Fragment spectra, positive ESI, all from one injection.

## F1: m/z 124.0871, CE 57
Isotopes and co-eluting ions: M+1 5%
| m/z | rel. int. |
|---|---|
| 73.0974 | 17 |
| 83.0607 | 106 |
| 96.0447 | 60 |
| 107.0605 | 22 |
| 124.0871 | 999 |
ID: Composition C6H10N3+; not identified further. tR 23 s.
Peak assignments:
  124.0871 precursor
  107.0605 C6H7N2+ (loss of NH3)
  83.0607 C4H7N2+ (loss of C2H3N)

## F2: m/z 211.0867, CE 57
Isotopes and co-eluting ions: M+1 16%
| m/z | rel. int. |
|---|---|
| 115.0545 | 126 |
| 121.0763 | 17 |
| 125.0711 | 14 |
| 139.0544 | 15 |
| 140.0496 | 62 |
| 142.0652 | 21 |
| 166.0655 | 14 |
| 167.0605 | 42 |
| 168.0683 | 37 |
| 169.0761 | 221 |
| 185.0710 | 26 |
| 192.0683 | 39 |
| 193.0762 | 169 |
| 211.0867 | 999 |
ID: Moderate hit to 1-acetyl beta carboline, CC(=O)c1nccc2c1[nH]c1ccccc12; C13H10N2O as [M+H]+. The formula is firmer than the structure. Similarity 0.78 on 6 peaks. tR 24 s.
Peak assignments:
  211.0867 precursor
  193.0762 C13H9N2+ (loss of H2O)
  192.0683 C13H8N2+•
  185.0710 C11H9N2O+ (loss of C2H2)
  169.0761 C11H9N2+ (loss of C2H2O)
  167.0605 C11H7N2+ (loss of C2H4O)
  166.0655 C12H8N+ (loss of CH3NO)

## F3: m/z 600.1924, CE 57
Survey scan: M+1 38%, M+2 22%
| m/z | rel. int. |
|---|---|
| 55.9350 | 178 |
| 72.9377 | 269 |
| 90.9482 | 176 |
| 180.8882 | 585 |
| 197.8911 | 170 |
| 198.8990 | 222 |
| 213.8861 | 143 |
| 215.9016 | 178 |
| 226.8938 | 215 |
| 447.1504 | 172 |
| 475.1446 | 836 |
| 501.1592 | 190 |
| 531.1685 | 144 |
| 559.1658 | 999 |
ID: No confident match or formula. tR 24 s.

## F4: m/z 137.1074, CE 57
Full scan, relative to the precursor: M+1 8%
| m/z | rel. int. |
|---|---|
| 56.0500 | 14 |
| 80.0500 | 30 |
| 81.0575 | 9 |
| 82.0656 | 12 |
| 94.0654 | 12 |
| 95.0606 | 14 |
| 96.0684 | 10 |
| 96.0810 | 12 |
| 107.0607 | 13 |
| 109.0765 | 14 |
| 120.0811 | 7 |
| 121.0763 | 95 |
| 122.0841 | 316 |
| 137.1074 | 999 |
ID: C8H13N2+; most likely C8H12N2 as [M+H]+. No structure assigned. Likely class: Diazines. tR 25 s.
Peak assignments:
  137.1074 precursor
  122.0841 C7H10N2+•
  121.0763 C7H9N2+ (loss of CH4)
  109.0765 C6H9N2+ (loss of C2H4)
  107.0607 C6H7N2+ (loss of C2H6)
  95.0606 C5H7N2+ (loss of C3H6)
  80.0500 C5H6N+ (loss of C3H7N)
  56.0500 C3H6N+ (loss of C5H7N)
Structure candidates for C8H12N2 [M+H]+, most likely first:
  3-Ethyl-2,5-dimethylpyrazine, CCc1nc(C)cnc1C, p=42%
  2-ethyl-3,5-dimethylpyrazine, CCc1ncc(C)nc1C, p=25%
  5-Ethyl-2,3-dimethylpyrazine, CCc1cnc(C)c(C)n1, p=14%
  2,6-Diethylpyrazine, CCc1cncc(CC)n1, p=6%
  something else, p=13%

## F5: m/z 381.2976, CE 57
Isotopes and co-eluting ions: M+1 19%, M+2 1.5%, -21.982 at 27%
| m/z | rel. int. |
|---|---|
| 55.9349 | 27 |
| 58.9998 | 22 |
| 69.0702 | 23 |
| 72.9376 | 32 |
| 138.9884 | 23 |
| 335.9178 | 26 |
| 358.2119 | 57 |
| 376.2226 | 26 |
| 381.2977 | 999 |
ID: No annotation. tR 24 s.

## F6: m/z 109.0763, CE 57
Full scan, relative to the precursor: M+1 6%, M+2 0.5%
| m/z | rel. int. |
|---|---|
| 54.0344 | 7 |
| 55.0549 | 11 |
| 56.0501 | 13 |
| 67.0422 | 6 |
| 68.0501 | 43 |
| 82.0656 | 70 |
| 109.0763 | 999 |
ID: Composition C6H9N2+; not identified further. tR 26 s.
Peak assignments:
  109.0763 precursor
  82.0656 C5H8N+ (loss of HCN)
  68.0501 C4H6N+ (loss of C2H3N)
  56.0501 C3H6N+ (loss of C3H3N)
  55.0549 C4H7+ (loss of C2H2N2)
  54.0344 C3H4N+ (loss of C3H5N)

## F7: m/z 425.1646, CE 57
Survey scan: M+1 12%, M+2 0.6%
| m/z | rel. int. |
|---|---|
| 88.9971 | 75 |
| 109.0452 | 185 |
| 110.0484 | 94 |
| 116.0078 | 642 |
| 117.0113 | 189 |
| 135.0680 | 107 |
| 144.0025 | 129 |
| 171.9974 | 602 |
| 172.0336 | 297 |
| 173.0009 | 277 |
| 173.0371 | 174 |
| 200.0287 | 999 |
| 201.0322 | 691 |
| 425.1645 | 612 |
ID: No confident match or formula. tR 26 s.

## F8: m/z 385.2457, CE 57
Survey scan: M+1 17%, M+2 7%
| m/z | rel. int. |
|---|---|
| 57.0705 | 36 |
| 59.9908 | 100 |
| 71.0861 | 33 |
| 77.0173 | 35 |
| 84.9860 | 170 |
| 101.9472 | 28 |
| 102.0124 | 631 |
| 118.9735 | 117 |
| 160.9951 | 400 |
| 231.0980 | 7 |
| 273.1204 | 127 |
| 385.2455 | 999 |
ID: C19H37N4S2+; most likely C19H36N4S2 as [M+H]+. No structure assigned. tR 22 s.
Peak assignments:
  385.2455 precursor
  273.1204 C11H21N4S2+ (loss of C8H16)
  118.9735 C2H3N2S2+
  101.9472 C2NS2+
  84.9860 C2HN2S+
  71.0861 C5H11+
  59.9908 CH2NS+
  57.0705 C4H9+
Structure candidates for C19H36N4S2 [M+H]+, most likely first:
  4,6-bis(octylsulfanyl)-1,3,5-triazin-2-amine, CCCCCCCCSc1nc(N)nc(SCCCCCCCC)n1, p=27%
  6-(dioctylamino)-1H-1,3,5-triazine-2,4-dithione, CCCCCCCCN(CCCCCCCC)c1nc(=S)[nH]c(=S)[nH]1, p=15%
  something else, p=58%

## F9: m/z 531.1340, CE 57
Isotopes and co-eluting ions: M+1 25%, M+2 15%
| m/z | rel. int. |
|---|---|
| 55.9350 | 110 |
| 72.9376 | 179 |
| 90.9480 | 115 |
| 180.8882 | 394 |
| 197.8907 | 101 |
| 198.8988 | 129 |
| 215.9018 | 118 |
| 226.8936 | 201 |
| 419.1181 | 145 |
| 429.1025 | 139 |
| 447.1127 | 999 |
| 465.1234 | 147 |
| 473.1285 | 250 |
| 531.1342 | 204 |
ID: No annotation. tR 24 s.

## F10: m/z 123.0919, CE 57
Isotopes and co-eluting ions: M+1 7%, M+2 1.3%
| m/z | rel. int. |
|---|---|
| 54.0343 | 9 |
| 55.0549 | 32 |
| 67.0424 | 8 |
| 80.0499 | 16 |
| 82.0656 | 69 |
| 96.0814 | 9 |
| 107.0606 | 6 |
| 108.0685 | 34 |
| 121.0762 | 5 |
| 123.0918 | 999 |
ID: Tentative: 2,3,5-Trimethylpyrazine (C7H10N2, [M+H]+), Cc1cnc(C)c(C)n1, or a close isomer. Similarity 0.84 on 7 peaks. tR 26 s.
Peak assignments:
  123.0918 precursor
  108.0685 C6H8N2+•
  96.0814 C6H10N+ (loss of HCN)
  82.0656 C5H8N+ (loss of C2H3N)
  80.0499 C5H6N+ (loss of C2H5N)
  55.0549 C4H7+ (loss of C3H4N2)
  54.0343 C3H4N+ (loss of C4H7N)

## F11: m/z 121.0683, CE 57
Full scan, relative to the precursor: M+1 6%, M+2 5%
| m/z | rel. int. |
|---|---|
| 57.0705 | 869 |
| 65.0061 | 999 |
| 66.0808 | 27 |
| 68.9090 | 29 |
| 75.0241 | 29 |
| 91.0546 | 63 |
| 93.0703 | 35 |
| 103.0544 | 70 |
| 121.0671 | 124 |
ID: C5H13OS+; most likely C5H12OS as [M+H]+. No structure assigned. tR 27 s.
Peak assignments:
  121.0671 precursor
  65.0061 CH5OS+ (loss of C4H8)
  57.0705 C4H9+ (loss of CH4OS)
Structure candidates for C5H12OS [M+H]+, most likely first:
  2-methyl-2-methylsulfinylpropane, CS(=O)C(C)(C)C, p=18%
  something else, p=82%

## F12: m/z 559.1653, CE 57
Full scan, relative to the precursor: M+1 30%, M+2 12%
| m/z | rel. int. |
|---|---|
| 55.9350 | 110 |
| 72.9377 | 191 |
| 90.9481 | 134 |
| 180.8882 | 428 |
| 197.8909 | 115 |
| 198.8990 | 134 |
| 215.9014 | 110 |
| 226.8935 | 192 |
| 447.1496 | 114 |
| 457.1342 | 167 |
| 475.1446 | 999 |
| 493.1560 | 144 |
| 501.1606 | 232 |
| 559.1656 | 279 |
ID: Unknown. tR 24 s.

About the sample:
Mass spectrometer: Thermo Q Exactive HF hybrid Orbitrap
Sample metadata: run type: medium control; dose: 20 µM; medium: Brain Heart Infusion; material: bacterial growth medium; treatment: Mosapridecitrate; chromatography: HILIC; ACQUITY UPLC BEH Amide (150 x 2.1mm,1.7um)
Dataset: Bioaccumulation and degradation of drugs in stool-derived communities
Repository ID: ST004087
